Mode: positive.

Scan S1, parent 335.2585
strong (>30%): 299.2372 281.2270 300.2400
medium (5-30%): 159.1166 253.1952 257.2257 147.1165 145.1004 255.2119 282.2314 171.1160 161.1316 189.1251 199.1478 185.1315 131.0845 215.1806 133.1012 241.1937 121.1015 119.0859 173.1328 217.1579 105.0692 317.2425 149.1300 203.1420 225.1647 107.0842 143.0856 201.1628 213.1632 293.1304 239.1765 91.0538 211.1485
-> Fragment formulas: 299.2372 C21H31O+, 281.2270 C21H29+, 257.2257 C19H29+, 253.1952 C19H25+, 159.1166 C12H15+, 147.1165 C11H15+. Composition C21H35O3+; not identified further. Likely class: Steroids and steroid derivatives. Confidence 1.00. Elutes at 4.7 min.

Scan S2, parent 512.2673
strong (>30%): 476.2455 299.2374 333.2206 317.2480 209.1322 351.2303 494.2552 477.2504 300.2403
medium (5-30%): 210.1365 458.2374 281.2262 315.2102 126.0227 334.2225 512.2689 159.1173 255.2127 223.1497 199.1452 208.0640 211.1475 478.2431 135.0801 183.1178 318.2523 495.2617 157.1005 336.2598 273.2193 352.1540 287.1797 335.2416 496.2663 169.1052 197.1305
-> Peaks explained: 476.2455 C26H38NO5S+, 333.2206 C24H29O+, 299.2374 C21H31O+. Composition C26H42NO7S+; not identified further. Likely class: Steroids and steroid derivatives. Confidence 0.97. Elutes at 4.4 min.

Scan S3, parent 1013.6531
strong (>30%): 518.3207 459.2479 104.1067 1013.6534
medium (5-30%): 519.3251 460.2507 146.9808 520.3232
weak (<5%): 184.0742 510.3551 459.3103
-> Composition C48H100N2NaO14P2+; not identified further. Likely class: Glycerophospholipids. Confidence 0.99. Elutes at 6.9 min.

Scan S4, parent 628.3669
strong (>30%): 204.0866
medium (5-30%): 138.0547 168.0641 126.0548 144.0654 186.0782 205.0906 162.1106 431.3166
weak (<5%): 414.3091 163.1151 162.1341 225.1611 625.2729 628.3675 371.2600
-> Assigned ions: 204.0866 C8H14NO5+, 138.0547 C7H8NO2+. Ion C32H54NO11+, likely [M+H]+ of C32H53NO11; structure open. Confidence 0.93. Elutes at 4.5 min.

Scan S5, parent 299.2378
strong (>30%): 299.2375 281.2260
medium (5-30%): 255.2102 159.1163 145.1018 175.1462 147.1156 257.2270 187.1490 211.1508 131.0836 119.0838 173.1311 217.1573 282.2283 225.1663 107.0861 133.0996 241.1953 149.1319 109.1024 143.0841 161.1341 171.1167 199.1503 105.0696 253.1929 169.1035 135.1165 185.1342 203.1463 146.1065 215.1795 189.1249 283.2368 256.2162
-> Main product ions: 281.2260 C21H29+, 255.2102 C19H27+. Composition C21H31O+; not identified further. Likely class: Steroids and steroid derivatives. Confidence 1.00. Co-elutes with S1, which gives this ion as a fragment: possibly formed in the source. Elutes at 4.7 min.

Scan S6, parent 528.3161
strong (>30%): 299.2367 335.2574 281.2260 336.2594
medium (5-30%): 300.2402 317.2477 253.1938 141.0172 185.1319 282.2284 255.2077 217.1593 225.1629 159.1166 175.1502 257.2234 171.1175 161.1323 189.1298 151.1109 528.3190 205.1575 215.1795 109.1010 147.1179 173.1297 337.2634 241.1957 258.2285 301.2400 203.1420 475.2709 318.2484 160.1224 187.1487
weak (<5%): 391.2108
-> Fragments: 335.2574 C21H35O3+, 299.2367 C21H31O+. Ion C27H46NO9+, likely [M+NH4]+ of C27H42O9; structure open. Likely class: Steroids and steroid derivatives. Confidence 0.92. Elutes at 4.7 min.

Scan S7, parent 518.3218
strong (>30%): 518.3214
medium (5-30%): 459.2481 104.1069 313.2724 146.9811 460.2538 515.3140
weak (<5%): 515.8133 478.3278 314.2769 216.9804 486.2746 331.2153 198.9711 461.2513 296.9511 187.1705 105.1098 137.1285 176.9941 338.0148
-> Main product ions: 459.2481 C21H41NaO7P+, 104.1069 C5H14NO+. Tentative: LPC 16:0 (C24H50NO7P, [M+Na]+). Compound class: lysophosphatidylcholine. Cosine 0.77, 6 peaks. Possibly an in-source product of S3. Elutes at 6.9 min.

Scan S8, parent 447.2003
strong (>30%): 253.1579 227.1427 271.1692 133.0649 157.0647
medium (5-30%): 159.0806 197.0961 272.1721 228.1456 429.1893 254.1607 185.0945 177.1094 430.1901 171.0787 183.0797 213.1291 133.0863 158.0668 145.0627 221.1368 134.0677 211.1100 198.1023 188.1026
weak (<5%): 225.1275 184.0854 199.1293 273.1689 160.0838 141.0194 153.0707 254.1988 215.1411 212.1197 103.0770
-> Fragment formulas: 253.1579 C18H21O+, 227.1427 C16H19O+. Composition C24H31O8+; not identified further. Likely class: Steroids and steroid derivatives. Confidence 0.91. Elutes at 4.0 min.
Chance of each structure: 16-Glucuronide-estriol, CC12CCC3c4ccc(O)cc4CCC3C1CC(OC1OC(C(=O)O)C(O)C(O)C1O)C2O as [M+H-H2O]+, p=0.30 | Estrone-3-(beta-D-glucuronide), CC12CCC3c4ccc(OC5OC(C(=O)O)C(O)C(O)C5O)cc4CCC3C1CCC2=O as [M+H]+, p=0.21 | 16alpha,17alpha-estriol 17-O-(beta-glucuronate), CC12CCC3c4ccc(O)cc4CCC3C1CC(O)C2OC1OC(C(=O)O)C(O)C(O)C1O as [M+H-H2O]+, p=0.20 | CC12CCC3c4ccc(O)cc4CCC3C1CCC2(O)OC1OC(C(=O)O)C(O)C(O)C1O as [M+H-H2O]+, p=0.05 | none of these, p=0.24

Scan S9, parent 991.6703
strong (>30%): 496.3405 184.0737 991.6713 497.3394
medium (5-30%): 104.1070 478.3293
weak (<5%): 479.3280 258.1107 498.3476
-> Fragment formulas: 184.0737 C5H15NO4P+, 104.1070 C5H14NO+. Composition C48H101N2O14P2+; not identified further. Likely class: Glycerophospholipids. Confidence 0.98. Elutes at 6.9 min.

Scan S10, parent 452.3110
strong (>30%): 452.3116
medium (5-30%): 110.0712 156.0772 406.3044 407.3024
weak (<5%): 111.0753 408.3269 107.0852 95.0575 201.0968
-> Fragment formulas: 406.3044 C23H40N3O3+, 156.0772 C6H10N3O2+, 110.0712 C5H8N3+, 107.0852 C8H11+. Ion C24H42N3O5+, likely [M+H]+ of C24H41N3O5; structure open. Likely class: Carboxylic acids and derivatives. Confidence 0.94. Elutes at 4.5 min.
Chance of each structure for C24H41N3O5 [M+H]+: O=C(O)CCCCCCCCCCCCCCCCC(=O)NC(Cc1cnc[nH]1)C(=O)O (in silico), p=0.12 | O=C(CCCCCCCC1OC1CCCCCCCCO)NC(Cc1cnc[nH]1)C(=O)O (in silico), p=0.04 | none of these, p=0.84

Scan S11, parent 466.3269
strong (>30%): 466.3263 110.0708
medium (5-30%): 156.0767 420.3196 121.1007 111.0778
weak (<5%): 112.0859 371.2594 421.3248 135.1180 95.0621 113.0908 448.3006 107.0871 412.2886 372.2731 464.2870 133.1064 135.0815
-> Assigned ions: 420.3196 C24H42N3O3+, 156.0767 C6H10N3O2+, 110.0708 C5H8N3+. Ion C25H44N3O5+, likely [M+H]+ of C25H43N3O5; structure open. Likely class: Carboxylic acids and derivatives. Confidence 0.91. Elutes at 4.9 min.
Chance of each structure for C25H43N3O5 [M+H]+: O=C(O)CCCCCCCCCCCCCCCCCC(=O)NC(Cc1cnc[nH]1)C(=O)O (in silico), p=0.20 | none of these, p=0.80

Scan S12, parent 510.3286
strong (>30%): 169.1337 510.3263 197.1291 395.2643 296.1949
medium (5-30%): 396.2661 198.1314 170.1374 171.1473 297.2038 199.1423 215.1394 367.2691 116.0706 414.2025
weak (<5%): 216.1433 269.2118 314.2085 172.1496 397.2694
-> Fragment formulas: 395.2643 C20H35N4O4+, 367.2691 C19H35N4O3+, 297.2038 C12H29N2O6+, 215.1394 C10H19N2O3+, 197.1291 C10H17N2O2+, 169.1337 C9H17N2O+. Ion C25H44N5O6+, likely [M+H]+ of C25H43N5O6; structure open. Likely class: Polypeptides. Confidence 0.98. Elutes at 3.5 min.
Chance of each structure for C25H43N5O6 [M+H]+: CC(C)C(NC(=O)C1CCCN1)C(=O)NC(C(=O)NC(C(=O)N1CCCC1C(=O)O)C(C)C)C(C)C (in silico), p=0.16 | CC(C)C(N)C(=O)NC(C(=O)N1CCCC1C(=O)NC(C(=O)N1CCCC1C(=O)O)C(C)C)C(C)C, p=0.08 | CC(C)C(N)C(=O)NC(C(=O)NC(C(=O)N1CCCC1C(=O)N1CCCC1C(=O)O)C(C)C)C(C)C, p=0.07 | none of these, p=0.69

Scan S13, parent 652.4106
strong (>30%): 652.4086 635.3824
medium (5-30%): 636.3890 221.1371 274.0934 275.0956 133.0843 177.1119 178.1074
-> Main product ions: 635.3824 C28H59O15+, 221.1371 C10H21O5+. Composition C28H62NO15+; not identified further. Likely class: Organooxygen compounds. Confidence 0.98. Elutes at 3.7 min.

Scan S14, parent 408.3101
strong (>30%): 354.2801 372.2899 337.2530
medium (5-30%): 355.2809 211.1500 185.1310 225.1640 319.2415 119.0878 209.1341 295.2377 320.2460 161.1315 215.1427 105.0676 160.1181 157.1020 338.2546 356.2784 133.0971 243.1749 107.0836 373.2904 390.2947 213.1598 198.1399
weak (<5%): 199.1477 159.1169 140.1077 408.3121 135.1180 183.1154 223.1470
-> Peaks explained: 372.2899 C24H38NO2+, 354.2801 C24H36NO+, 337.2530 C24H33O+, 319.2415 C24H31+, 209.1341 C16H17+, 161.1315 C12H17+. Ion C24H42NO4+, likely [M+H]+ of C24H41NO4; structure open. Likely class: Steroids and steroid derivatives. Confidence 0.93. Elutes at 4.8 min.
Chance of each structure for C24H41NO4 [M+H]+: CC(CCC(N)=O)C1CCC2C3C(O)CC4CC(O)CCC4(C)C3CC(O)C12C, p=0.49 | CC(CCC(=O)O)C1CCC2C3C(O)CC4CC(N)CCC4(C)C3CC(O)C12C, p=0.06 | CC(CCC(N)=O)C1CCC2C3C(O)C(O)C4CC(O)CCC4(C)C3CCC12C (in silico), p=0.03 | none of these, p=0.42

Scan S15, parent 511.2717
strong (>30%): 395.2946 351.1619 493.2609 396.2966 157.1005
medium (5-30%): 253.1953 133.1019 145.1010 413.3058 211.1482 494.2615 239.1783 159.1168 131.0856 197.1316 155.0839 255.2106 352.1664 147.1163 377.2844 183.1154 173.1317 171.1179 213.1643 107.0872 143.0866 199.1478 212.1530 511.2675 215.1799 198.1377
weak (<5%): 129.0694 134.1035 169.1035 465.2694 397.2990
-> Assigned ions: 493.2609 C27H41O6S+, 351.1619 C19H27O4S+, 253.1953 C19H25+, 157.1005 C12H13+. Precursor ion composition C27H43O7S+; no structure assigned. Elutes at 4.6 min.

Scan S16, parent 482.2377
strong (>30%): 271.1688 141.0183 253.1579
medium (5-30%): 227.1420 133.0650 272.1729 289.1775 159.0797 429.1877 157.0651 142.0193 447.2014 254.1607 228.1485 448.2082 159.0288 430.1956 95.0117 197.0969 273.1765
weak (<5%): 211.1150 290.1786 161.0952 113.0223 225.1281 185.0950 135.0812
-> Assigned ions: 271.1688 C18H23O2+, 253.1579 C18H21O+, 227.1420 C16H19O+, 159.0797 C11H11O+, 141.0183 C6H5O4+, 133.0650 C9H9O+. [M+NH4]+ of C24H32O9: 16-Glucuronide-estriol, CC12CCC3c4ccc(O)cc4CCC3C1CC(OC1OC(C(=O)O)C(O)C(O)C1O)C2O, or an isomer much like it. Likely class: Steroids and steroid derivatives. Confidence 0.93. Elutes at 4.0 min.
Chance of each structure for C24H32O9 [M+NH4]+: 16-Glucuronide-estriol, CC12CCC3c4ccc(O)cc4CCC3C1CC(OC1OC(C(=O)O)C(O)C(O)C1O)C2O, p=0.27 | 16alpha,17alpha-estriol 17-O-(beta-glucuronate), CC12CCC3c4ccc(O)cc4CCC3C1CC(O)C2OC1OC(C(=O)O)C(O)C(O)C1O, p=0.22 | estriol 3-glucuronide, CC12CCC3c4ccc(OC5OC(C(=O)O)C(O)C(O)C5O)cc4CCC3C1CC(O)C2O, p=0.17 | CC12CCC3c4ccc(O)cc4CCC3C1CCC2(O)OC1OC(C(=O)O)C(O)C(O)C1O, p=0.05 | none of these, p=0.29

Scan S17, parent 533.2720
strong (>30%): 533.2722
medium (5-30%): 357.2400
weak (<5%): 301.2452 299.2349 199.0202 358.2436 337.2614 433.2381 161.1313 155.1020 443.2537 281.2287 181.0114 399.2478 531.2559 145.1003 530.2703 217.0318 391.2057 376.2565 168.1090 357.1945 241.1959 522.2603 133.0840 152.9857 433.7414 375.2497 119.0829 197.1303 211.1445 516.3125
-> Peaks explained: 281.2287 C21H29+, 241.1959 C18H25+, 217.0318 C6H10NaO7+, 199.0202 C6H8NaO6+, 181.0114 C6H6NaO5+, 145.1003 C11H13+. Ion C27H42NaO9+, likely [M+Na]+ of C27H42O9; structure open. Likely class: Steroids and steroid derivatives. Confidence 0.99. Elutes at 4.7 min.
Chance of each structure for C27H42O9 [M+Na]+: 17alpha-hydroxypregnanolone glucuronide, CC(=O)C1(O)CCC2C3CCC4CC(OC5OC(C(=O)O)C(O)C(O)C5O)CCC4(C)C3CCC21C, p=0.10 | CC12CCC(O)CC1CCC1C2CCC2(C)C(C(=O)COC3OC(C(=O)O)C(O)C(O)C3O)CCC12, p=0.04 | CC12CCC(OC3OC(C(=O)O)C(O)C(O)C3O)CC1CCC1C2CCC2(C)C(C(=O)CO)CCC12, p=0.04 | none of these, p=0.82

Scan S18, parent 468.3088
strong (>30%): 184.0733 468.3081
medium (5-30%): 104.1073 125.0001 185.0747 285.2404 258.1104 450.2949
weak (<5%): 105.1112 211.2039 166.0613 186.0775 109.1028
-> Fragments: 258.1104 C8H21NO6P+, 184.0733 C5H15NO4P+, 125.0001 C2H6O4P+, 104.1073 C5H14NO+. [M+H]+ of LPC 14:0, C22H46NO7P (rule-based lipid annotation). Elutes at 5.8 min.

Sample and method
Sample origin: Homo sapiens
Acquired on: maXis
Study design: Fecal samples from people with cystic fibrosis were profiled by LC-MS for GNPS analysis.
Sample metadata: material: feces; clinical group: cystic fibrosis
Data set: CF Fecal study
Accession: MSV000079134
